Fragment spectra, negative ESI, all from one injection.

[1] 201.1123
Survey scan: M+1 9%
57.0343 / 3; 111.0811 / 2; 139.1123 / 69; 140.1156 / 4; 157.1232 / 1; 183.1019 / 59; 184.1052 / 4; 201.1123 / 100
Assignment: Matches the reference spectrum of Sebacic acid. Formula C10H18O4, ion [M-H]-, structure O=C(O)CCCCCCCCC(=O)O. Regioisomers cannot be ruled out by MS2. It comes off at 3.5 min. Collision energy 30.
Peak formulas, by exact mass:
- m/z 57.0343 C3H5O- (C7H12O3 lost)
- m/z 111.0811 C7H11O- (C3H6O3 lost)
- m/z 139.1123 C9H15O- (CH2O3 lost)
- m/z 157.1232 C9H17O2- (CO2 lost)
- m/z 183.1019 C10H15O3- (H2O lost)
- m/z 201.1123 C10H17O4- (precursor)

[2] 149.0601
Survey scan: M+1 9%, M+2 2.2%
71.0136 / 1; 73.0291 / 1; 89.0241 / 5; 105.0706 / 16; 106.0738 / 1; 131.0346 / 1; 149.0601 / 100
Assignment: C9H9O2-; most likely C9H10O2 as [M-H]-. No structure assigned. It comes off at 3.5 min. Collision energy 30.
Peak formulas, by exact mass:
- m/z 71.0136 C3H3O2- (C6H6 lost)
- m/z 105.0706 C8H9- (CO2 lost)
- m/z 149.0601 C9H9O2- (precursor)
Ranked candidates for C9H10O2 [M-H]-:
- Hydrocinnamic acid, O=C(O)CCc1ccccc1, p=0.22
- 2,4-dimethylbenzoic acid, Cc1ccc(C(=O)O)c(C)c1, p=0.10
- 3,4-Dimethylbenzoic acid, Cc1ccc(C(=O)O)cc1C, p=0.09
- 2,3-dimethylbenzoic acid, Cc1cccc(C(=O)O)c1C, p=0.08
- 3,5-dimethylbenzoic acid, Cc1cc(C)cc(C(=O)O)c1, p=0.06
- not listed, p=0.45

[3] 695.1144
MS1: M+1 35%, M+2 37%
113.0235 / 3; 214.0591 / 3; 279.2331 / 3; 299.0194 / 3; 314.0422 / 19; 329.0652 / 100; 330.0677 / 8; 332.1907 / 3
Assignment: Ion formula C34H28ClO14-; adduct and structure open. This ion alone may not settle the call. It comes off at 3.5 min. Collision energy 30.
Peak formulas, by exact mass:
- m/z 314.0422 C16H10O7-•
- m/z 329.0652 C17H13O7-

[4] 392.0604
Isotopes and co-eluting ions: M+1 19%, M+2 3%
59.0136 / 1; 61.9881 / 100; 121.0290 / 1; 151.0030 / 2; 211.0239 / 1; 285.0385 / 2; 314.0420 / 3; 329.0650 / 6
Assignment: The ion is best explained as C17H14NO10-. It comes off at 3.5 min. Collision energy 30.

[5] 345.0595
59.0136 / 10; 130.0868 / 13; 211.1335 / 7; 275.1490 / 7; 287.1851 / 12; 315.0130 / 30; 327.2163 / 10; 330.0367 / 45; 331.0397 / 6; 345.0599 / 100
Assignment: Ion formula C17H13O8-; adduct and structure open. It comes off at 3.6 min. Collision energy 30.
Peak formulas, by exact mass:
- m/z 59.0136 C2H3O2-
- m/z 330.0367 C16H10O8-•
- m/z 345.0599 C17H13O8- (precursor)

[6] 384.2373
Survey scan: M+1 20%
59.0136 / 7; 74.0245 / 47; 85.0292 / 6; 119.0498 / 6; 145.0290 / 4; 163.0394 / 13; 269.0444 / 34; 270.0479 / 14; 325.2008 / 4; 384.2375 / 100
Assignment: C20H34NO6-; most likely C20H35NO6 as [M-H]-. No structure assigned. It comes off at 3.6 min. Collision energy 30.
Peak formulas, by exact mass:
- m/z 59.0136 C2H3O2-
- m/z 74.0245 C2H4NO2-
- m/z 85.0292 C4H5O2-
- m/z 119.0498 C8H7O-
- m/z 145.0290 C9H5O2-
- m/z 163.0394 C9H7O3-
- m/z 325.2008 C18H29O5- (C2H5NO lost)
- m/z 384.2375 C20H34NO6- (precursor)

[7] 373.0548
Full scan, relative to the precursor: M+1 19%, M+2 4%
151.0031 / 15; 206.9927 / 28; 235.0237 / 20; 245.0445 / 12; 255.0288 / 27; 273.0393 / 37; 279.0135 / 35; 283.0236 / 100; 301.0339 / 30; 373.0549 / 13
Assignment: C18H13O9-; most likely C18H14O9 as [M-H]-. No structure assigned. It comes off at 3.6 min. Collision energy 30.
Peak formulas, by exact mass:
- m/z 235.0237 C11H7O6- (C7H6O3 lost)
- m/z 245.0445 C13H9O5- (C5H4O4 lost)
- m/z 273.0393 C14H9O6- (C4H4O3 lost)
- m/z 279.0135 C12H7O8- (C6H6O lost)
- m/z 301.0339 C15H9O7- (C3H4O2 lost)
- m/z 373.0549 C18H13O9- (precursor)

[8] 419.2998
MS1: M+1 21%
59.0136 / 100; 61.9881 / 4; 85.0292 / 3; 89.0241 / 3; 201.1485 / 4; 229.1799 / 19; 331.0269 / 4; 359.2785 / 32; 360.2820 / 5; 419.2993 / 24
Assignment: The ion is best explained as C22H43O7-. It comes off at 3.6 min. Collision energy 30.
Peak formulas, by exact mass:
- m/z 59.0136 C2H3O2-
- m/z 201.1485 C11H21O3-
- m/z 229.1799 C13H25O3- (C9H18O4 lost)
- m/z 359.2785 C20H39O5- (C2H4O2 lost)
- m/z 419.2993 C22H43O7- (precursor)

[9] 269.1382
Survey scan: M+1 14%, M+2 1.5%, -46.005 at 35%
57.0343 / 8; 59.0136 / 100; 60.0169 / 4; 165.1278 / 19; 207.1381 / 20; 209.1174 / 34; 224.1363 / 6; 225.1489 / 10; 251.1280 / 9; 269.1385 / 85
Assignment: Ion formula C14H21O5-; adduct and structure open. It comes off at 3.6 min. Collision energy 30.
Peak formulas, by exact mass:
- m/z 57.0343 C3H5O-
- m/z 59.0136 C2H3O2-
- m/z 165.1278 C11H17O- (C3H4O4 lost)
- m/z 207.1381 C13H19O2- (CH2O3 lost)
- m/z 209.1174 C12H17O3- (C2H4O2 lost)
- m/z 225.1489 C13H21O3- (CO2 lost)
- m/z 251.1280 C14H19O4- (H2O lost)
- m/z 269.1385 C14H21O5- (precursor)

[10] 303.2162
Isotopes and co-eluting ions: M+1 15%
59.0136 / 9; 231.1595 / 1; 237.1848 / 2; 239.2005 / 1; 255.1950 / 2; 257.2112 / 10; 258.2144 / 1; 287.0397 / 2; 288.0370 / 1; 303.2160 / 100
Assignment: Ion formula C16H31O5-; adduct and structure open. It comes off at 3.6 min. Collision energy 30.
Peak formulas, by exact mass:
- m/z 59.0136 C2H3O2-
- m/z 231.1595 C12H23O4- (C4H8O lost)
- m/z 237.1848 C15H25O2- (CH6O3 lost)
- m/z 239.2005 C15H27O2- (CH2O2 + H2O lost)
- m/z 255.1950 C15H27O3- (CH4O2 lost)
- m/z 257.2112 C15H29O3- (CH2O2 lost)
- m/z 303.2160 C16H31O5- (precursor)

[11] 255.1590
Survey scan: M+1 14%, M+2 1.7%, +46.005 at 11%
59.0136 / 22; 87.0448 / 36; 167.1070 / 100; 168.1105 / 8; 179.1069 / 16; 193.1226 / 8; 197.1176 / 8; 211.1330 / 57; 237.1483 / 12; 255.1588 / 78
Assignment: Ion formula C14H23O4-; adduct and structure open. It comes off at 3.6 min. Collision energy 30.
Peak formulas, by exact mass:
- m/z 59.0136 C2H3O2- (C12H20O2 lost)
- m/z 87.0448 C4H7O2- (C10H16O2 lost)
- m/z 167.1070 C10H15O2- (C4H8O2 lost)
- m/z 179.1069 C11H15O2- (C3H8O2 lost)
- m/z 193.1226 C12H17O2- (C2H6O2 lost)
- m/z 197.1176 C11H17O3- (C3H6O lost)
- m/z 211.1330 C12H19O3- (C2H4O lost)
- m/z 237.1483 C14H21O3- (H2O lost)
- m/z 255.1588 C14H23O4- (precursor)

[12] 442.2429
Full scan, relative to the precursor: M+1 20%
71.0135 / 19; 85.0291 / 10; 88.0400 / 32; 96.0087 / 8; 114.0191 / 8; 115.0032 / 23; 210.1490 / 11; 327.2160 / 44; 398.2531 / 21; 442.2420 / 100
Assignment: C22H36NO8-; most likely C22H37NO8 as [M-H]-. No structure assigned. It comes off at 3.6 min. Collision energy 30.
Peak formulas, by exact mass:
- m/z 71.0135 C3H3O2-
- m/z 85.0291 C4H5O2-
- m/z 88.0400 C3H6NO2-
- m/z 96.0087 C4H2NO2-
- m/z 114.0191 C4H4NO3-
- m/z 115.0032 C4H3O4-
- m/z 210.1490 C12H20NO2-
- m/z 327.2160 C18H31O5- (C4H5NO3 lost)
- m/z 398.2531 C21H36NO6- (CO2 lost)
- m/z 442.2420 C22H36NO8- (precursor)

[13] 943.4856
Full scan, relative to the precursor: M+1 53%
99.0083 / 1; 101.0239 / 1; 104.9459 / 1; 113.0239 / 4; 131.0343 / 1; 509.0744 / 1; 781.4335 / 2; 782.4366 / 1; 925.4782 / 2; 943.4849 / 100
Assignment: Ion formula C47H75O19-; adduct and structure open. It comes off at 3.6 min. Collision energy 30.
Peak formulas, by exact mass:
- m/z 99.0083 C4H3O3-
- m/z 101.0239 C4H5O3-
- m/z 113.0239 C5H5O3-
- m/z 131.0343 C5H7O4-
- m/z 781.4335 C41H65O14- (C6H10O5 lost)
- m/z 925.4782 C47H73O18- (H2O lost)
- m/z 943.4849 C47H75O19- (precursor)

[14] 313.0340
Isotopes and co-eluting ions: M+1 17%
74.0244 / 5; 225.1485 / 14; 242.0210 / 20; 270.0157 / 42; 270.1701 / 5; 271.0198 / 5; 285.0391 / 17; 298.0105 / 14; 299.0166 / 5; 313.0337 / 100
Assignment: C16H9O7-; most likely C16H10O7 as [M-H]-. No structure assigned. It comes off at 3.6 min. Collision energy 30.
Peak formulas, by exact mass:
- m/z 285.0391 C15H9O6- (CO lost)
- m/z 313.0337 C16H9O7- (precursor)

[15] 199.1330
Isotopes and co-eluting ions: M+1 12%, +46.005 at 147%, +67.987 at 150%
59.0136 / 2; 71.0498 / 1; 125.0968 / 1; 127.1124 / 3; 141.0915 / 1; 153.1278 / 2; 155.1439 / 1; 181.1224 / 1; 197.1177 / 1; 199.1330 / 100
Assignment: Ion formula C11H19O3-; adduct and structure open. It comes off at 3.6 min. Collision energy 30.
Peak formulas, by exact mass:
- m/z 59.0136 C2H3O2- (C9H16O lost)
- m/z 71.0498 C4H7O- (C7H12O2 lost)
- m/z 125.0968 C8H13O- (C3H6O2 lost)
- m/z 127.1124 C8H15O- (C3H4O2 lost)
- m/z 141.0915 C8H13O2- (C3H6O lost)
- m/z 153.1278 C10H17O- (CH2O2 lost)
- m/z 155.1439 C10H19O- (CO2 lost)
- m/z 181.1224 C11H17O2- (H2O lost)
- m/z 199.1330 C11H19O3- (precursor)

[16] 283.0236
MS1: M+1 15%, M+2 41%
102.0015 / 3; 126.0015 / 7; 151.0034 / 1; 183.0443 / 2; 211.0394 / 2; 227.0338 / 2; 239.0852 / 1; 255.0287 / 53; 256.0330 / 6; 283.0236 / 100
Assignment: C15H7O6-; most likely C15H8O6 as [M-H]-. No structure assigned. It comes off at 3.6 min. Collision energy 30.
Peak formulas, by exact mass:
- m/z 183.0443 C12H7O2- (C3O4 lost)
- m/z 211.0394 C13H7O3- (C2O3 lost)
- m/z 227.0338 C13H7O4- (C2O2 lost)
- m/z 283.0236 C15H7O6- (precursor)

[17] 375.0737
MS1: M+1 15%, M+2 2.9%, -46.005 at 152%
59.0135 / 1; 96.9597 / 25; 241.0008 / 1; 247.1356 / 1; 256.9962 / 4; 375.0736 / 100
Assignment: Best ion formula, uncertain: C15H19O9S-. It comes off at 3.6 min. Collision energy 30.
Peak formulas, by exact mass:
- m/z 96.9597 HO4S-
- m/z 256.9962 C6H9O9S- (C9H10 lost)
- m/z 375.0736 C15H19O9S- (precursor)

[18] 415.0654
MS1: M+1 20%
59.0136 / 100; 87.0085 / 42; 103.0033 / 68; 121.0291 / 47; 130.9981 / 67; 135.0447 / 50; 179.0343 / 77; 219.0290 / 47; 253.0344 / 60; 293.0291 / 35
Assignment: C20H15O10-; most likely C20H16O10 as [M-H]-. No structure assigned. It comes off at 3.6 min. Collision energy 30.
Peak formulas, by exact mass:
- m/z 59.0136 C2H3O2-
- m/z 87.0085 C3H3O3-
- m/z 103.0033 C3H3O4-
- m/z 121.0291 C7H5O2-
- m/z 130.9981 C4H3O5-
- m/z 135.0447 C8H7O2-
- m/z 179.0343 C9H7O4-
- m/z 219.0290 C11H7O5- (C9H8O5 lost)
- m/z 253.0344 C11H9O7- (C9H6O3 lost)
- m/z 293.0291 C13H9O8- (C7H6O2 lost)
Ranked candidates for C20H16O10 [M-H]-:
- O=C(C=Cc1ccc(O)c(O)c1)OC(C(=O)O)C(OC(=O)c1ccccc1)C(=O)O (in silico), p=0.20
- not listed, p=0.80

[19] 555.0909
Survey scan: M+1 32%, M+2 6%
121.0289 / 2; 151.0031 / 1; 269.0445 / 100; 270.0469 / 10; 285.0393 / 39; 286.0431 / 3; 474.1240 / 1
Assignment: Best ion formula, uncertain: C30H19O11-. It comes off at 3.7 min. Collision energy 30.
Peak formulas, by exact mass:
- m/z 269.0445 C15H9O5-
- m/z 285.0393 C15H9O6-

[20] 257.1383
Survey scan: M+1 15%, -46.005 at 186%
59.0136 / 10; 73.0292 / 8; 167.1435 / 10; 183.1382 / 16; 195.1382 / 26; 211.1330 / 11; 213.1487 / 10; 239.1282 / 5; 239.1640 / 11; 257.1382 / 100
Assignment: Ion formula C13H21O5-; adduct and structure open. It comes off at 3.7 min. Collision energy 30.
Peak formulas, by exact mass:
- m/z 59.0136 C2H3O2- (C11H18O3 lost)
- m/z 73.0292 C3H5O2- (C10H16O3 lost)
- m/z 167.1435 C11H19O- (C2H2O4 lost)
- m/z 183.1382 C11H19O2- (C2H2O3 lost)
- m/z 195.1382 C12H19O2- (CH2O3 lost)
- m/z 211.1330 C12H19O3- (CH2O2 lost)
- m/z 213.1487 C12H21O3- (CO2 lost)
- m/z 239.1282 C13H19O4- (H2O lost)
- m/z 257.1382 C13H21O5- (precursor)

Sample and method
Organism: Medicago sativa (alfalfa silage)
Mass spectrometer: Thermo Orbitrap Exploris 120
Study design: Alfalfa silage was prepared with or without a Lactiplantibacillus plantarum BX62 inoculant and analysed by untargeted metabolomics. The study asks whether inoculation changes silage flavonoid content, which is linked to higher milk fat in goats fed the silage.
Material: alfalfa silage
Treatment: no inoculation (water spray control)
Method: negative mode
Sample: sample source: CK Silage; chromatography: Reversed phase; Phenomenex Kinetex HILIC (50 x 2.1 mm, 2.6 μm)
Project: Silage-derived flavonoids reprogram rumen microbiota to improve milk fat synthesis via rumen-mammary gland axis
